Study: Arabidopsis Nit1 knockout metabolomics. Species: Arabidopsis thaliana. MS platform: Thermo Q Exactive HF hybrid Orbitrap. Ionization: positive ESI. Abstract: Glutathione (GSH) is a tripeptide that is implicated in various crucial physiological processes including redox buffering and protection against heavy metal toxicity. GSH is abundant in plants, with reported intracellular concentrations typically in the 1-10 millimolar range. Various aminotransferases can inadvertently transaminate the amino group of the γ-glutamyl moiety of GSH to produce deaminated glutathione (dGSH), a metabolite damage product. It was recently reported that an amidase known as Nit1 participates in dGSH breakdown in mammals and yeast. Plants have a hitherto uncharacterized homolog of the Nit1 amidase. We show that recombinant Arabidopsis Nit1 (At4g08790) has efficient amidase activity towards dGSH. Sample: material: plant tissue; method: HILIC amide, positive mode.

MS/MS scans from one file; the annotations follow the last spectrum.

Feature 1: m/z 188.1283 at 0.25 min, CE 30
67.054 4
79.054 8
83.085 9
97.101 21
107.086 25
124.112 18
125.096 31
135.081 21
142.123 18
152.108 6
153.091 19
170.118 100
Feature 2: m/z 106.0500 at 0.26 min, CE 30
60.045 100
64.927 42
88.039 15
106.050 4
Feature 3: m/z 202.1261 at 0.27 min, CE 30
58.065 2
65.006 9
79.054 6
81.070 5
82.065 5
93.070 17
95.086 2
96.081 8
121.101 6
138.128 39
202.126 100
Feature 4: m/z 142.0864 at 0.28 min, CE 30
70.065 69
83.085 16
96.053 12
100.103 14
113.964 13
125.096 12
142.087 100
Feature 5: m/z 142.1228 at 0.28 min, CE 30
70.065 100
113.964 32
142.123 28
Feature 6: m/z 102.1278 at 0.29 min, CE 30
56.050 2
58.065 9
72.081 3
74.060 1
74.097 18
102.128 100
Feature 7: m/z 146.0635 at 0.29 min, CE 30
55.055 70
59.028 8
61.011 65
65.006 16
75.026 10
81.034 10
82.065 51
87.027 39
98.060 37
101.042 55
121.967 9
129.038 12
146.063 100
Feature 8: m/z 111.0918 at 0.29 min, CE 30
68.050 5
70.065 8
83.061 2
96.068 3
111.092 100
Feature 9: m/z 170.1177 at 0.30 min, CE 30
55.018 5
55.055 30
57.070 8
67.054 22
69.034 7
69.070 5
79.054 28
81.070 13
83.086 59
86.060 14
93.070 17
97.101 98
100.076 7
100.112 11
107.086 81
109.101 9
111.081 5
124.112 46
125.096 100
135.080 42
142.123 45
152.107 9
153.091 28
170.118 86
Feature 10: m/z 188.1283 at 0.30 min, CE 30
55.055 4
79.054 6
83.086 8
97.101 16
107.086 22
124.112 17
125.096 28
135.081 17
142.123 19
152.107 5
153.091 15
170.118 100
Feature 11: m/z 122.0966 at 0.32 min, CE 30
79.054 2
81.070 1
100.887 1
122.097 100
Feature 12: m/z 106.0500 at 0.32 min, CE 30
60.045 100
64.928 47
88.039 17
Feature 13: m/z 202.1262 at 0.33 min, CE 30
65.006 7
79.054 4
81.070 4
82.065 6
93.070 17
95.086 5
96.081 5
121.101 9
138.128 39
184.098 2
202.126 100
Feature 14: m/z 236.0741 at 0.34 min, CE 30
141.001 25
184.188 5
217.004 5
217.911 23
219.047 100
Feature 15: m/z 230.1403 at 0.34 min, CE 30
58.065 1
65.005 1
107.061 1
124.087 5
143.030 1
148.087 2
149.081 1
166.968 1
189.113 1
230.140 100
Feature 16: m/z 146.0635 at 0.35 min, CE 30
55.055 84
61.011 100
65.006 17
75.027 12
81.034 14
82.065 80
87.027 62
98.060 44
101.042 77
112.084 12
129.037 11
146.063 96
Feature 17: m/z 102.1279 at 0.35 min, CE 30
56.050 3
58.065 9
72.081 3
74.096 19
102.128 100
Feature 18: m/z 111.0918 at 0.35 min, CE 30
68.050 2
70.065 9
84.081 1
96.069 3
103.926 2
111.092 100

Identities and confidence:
1 (188.1283): Ion C9H18NO3+, likely [M+H]+ of C9H17NO3; structure open. Class: Fatty Acyls.
Peak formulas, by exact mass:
  67.054 C5H7+
  79.054 C6H7+
  83.085 C6H11+
  97.101 C7H13+
  107.086 C8H11+
  124.112 C8H14N+
  125.096 C8H13O+
  135.081 C9H11O+
  142.123 C8H16NO+
  152.108 C9H14NO+
  153.091 C9H13O2+
  170.118 C9H16NO2+
Chance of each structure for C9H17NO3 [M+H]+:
  9-amino-9-oxononanoic acid, NC(=O)CCCCCCCC(=O)O (0.35)
  8-amino-7-oxononanoic acid, CC(N)C(=O)CCCCCC(=O)O (0.07)
  8-amino-2-methyl-8-oxooctanoic acid, CC(CCCCCC(N)=O)C(=O)O (0.05)
  none of these (0.53)
2 (106.0500): Ion C3H8NO3+, likely [M+H]+ of C3H7NO3; structure open. Class: Carboxylic acids and derivatives.
Peak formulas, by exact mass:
  60.045 C2H6NO+
  88.039 C3H6NO2+
  106.050 C3H8NO3+ (precursor)
Chance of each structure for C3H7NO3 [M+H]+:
  SERINE, NC(CO)C(=O)O (0.41)
  none of these (0.59)
3 (202.1261): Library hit: 9-methanesulfinylnonanenitrile; C10H19NOS; [M+H]+; CS(=O)CCCCCCCCC#N. Belongs to Organosulfur compounds > Sulfoxides.
Peak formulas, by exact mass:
  79.054 C6H7+
  81.070 C6H9+
  82.065 C5H8N+ from *CCCCC#N
  93.070 C7H9+
  95.086 C7H11+
  96.081 C6H10N+ from *CCCCCC#N
  121.101 C9H13+
  138.128 C9H16N+ from *CCCCCCCCC#N
  202.126 C10H20NOS+ (precursor)
4 (142.0864): Composition C7H12NO2+; not identified further.
Peak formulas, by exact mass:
  70.065 C4H8N+
  83.085 C6H11+
  142.087 C7H12NO2+ (precursor)
5 (142.1228): Composition C8H16NO+; not identified further.
Peak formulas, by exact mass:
  70.065 C4H8N+
  142.123 C8H16NO+ (precursor)
6 (102.1278): Ion C6H16N+, likely [M+H]+ of C6H15N; structure open. Class: Organonitrogen compounds.
Peak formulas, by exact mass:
  58.065 C3H8N+
  72.081 C4H10N+
  74.097 C4H12N+
  102.128 C6H16N+ (precursor)
Chance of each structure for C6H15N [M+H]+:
  Triethylamine, CCN(CC)CC (0.45)
  none of these (0.55)
7 (146.0635): Composition C6H12NOS+; not identified further. Class: Sulfoxides.
Peak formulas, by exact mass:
  55.055 C4H7+
  61.011 C2H5S+
  65.006 CH5OS+
  75.026 C3H7S+
  81.034 C5H5O+
  82.065 C5H8N+
  87.027 C4H7S+
  98.060 C5H8NO+
  101.042 C5H9S+
  129.038 C6H9OS+
  146.063 C6H12NOS+ (precursor)
8 (111.0918): Composition C6H11N2+; not identified further.
Peak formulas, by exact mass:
  68.050 C4H6N+
  70.065 C4H8N+
  83.061 C4H7N2+
  111.092 C6H11N2+ (precursor)
9 (170.1177): Composition C9H16NO2+; not identified further.
Peak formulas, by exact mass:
  55.018 C3H3O+
  55.055 C4H7+
  57.070 C4H9+
  67.054 C5H7+
  69.034 C4H5O+
  69.070 C5H9+
  79.054 C6H7+
  81.070 C6H9+
  83.086 C6H11+
  86.060 C4H8NO+
  93.070 C7H9+
  97.101 C7H13+
  100.076 C5H10NO+
  100.112 C6H14N+
  107.086 C8H11+
  109.101 C8H13+
  111.081 C7H11O+
  124.112 C8H14N+
  125.096 C8H13O+
  135.080 C9H11O+
  142.123 C8H16NO+
  152.107 C9H14NO+
  153.091 C9H13O2+
  170.118 C9H16NO2+ (precursor)
10 (188.1283): Ion C9H18NO3+, likely [M+H]+ of C9H17NO3; structure open. Class: Fatty Acyls.
Peak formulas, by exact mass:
  55.055 C4H7+
  79.054 C6H7+
  83.086 C6H11+
  97.101 C7H13+
  107.086 C8H11+
  124.112 C8H14N+
  125.096 C8H13O+
  135.081 C9H11O+
  142.123 C8H16NO+
  152.107 C9H14NO+
  153.091 C9H13O2+
  170.118 C9H16NO2+
Chance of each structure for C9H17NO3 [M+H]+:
  9-amino-9-oxononanoic acid, NC(=O)CCCCCCCC(=O)O (0.35)
  8-amino-7-oxononanoic acid, CC(N)C(=O)CCCCCC(=O)O (0.07)
  8-amino-2-methyl-8-oxooctanoic acid, CC(CCCCCC(N)=O)C(=O)O (0.05)
  none of these (0.53)
11 (122.0966): Composition C8H12N+; not identified further.
Peak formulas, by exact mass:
  79.054 C6H7+
  81.070 C6H9+
  122.097 C8H12N+ (precursor)
12 (106.0500): Ion C3H8NO3+, likely [M+H]+ of C3H7NO3; structure open.
Peak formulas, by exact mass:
  60.045 C2H6NO+
  88.039 C3H6NO2+
Chance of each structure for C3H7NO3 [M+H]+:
  SERINE, NC(CO)C(=O)O (0.41)
  none of these (0.59)
13 (202.1262): [M+H]+ of C10H19NOS: 9-methanesulfinylnonanenitrile, C[S+]([O-])CCCCCCCCC#N, or an isomer much like it.
Peak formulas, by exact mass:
  65.006 CH5OS+
  79.054 C6H7+
  81.070 C6H9+
  82.065 C5H8N+
  93.070 C7H9+
  95.086 C7H11+
  96.081 C6H10N+
  121.101 C9H13+
  138.128 C9H16N+
  202.126 C10H20NOS+ (precursor)
Chance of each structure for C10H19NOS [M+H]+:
  9-methanesulfinylnonanenitrile, C[S+]([O-])CCCCCCCCC#N (0.47)
  none of these (0.53)
14 (236.0741): Composition C12H14NO2S+; not identified further.
Peak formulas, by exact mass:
  141.001 C6H5O2S+
  219.047 C12H11O2S+
15 (230.1403): Composition C12H16N5+; not identified further. Class: Diazines.
Peak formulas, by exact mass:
  58.065 C3H8N+
  107.061 C6H7N2+
  124.087 C6H10N3+
  148.087 C8H10N3+
  149.081 C7H9N4+
  189.113 C10H13N4+
  230.140 C12H16N5+ (precursor)
16 (146.0635): Composition C6H12NOS+; not identified further. Class: Sulfoxides.
Peak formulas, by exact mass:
  55.055 C4H7+
  61.011 C2H5S+
  65.006 CH5OS+
  75.027 C3H7S+
  81.034 C5H5O+
  82.065 C5H8N+
  87.027 C4H7S+
  98.060 C5H8NO+
  101.042 C5H9S+
  129.037 C6H9OS+
  146.063 C6H12NOS+ (precursor)
17 (102.1279): Ion C6H16N+, likely [M+H]+ of C6H15N; structure open. Class: Organonitrogen compounds.
Peak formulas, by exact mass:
  58.065 C3H8N+
  72.081 C4H10N+
  74.096 C4H12N+
  102.128 C6H16N+ (precursor)
Chance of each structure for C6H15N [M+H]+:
  Triethylamine, CCN(CC)CC (0.45)
  none of these (0.55)
18 (111.0918): Composition C6H11N2+; not identified further.
Peak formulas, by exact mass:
  68.050 C4H6N+
  70.065 C4H8N+
  84.081 C5H10N+
  111.092 C6H11N2+ (precursor)
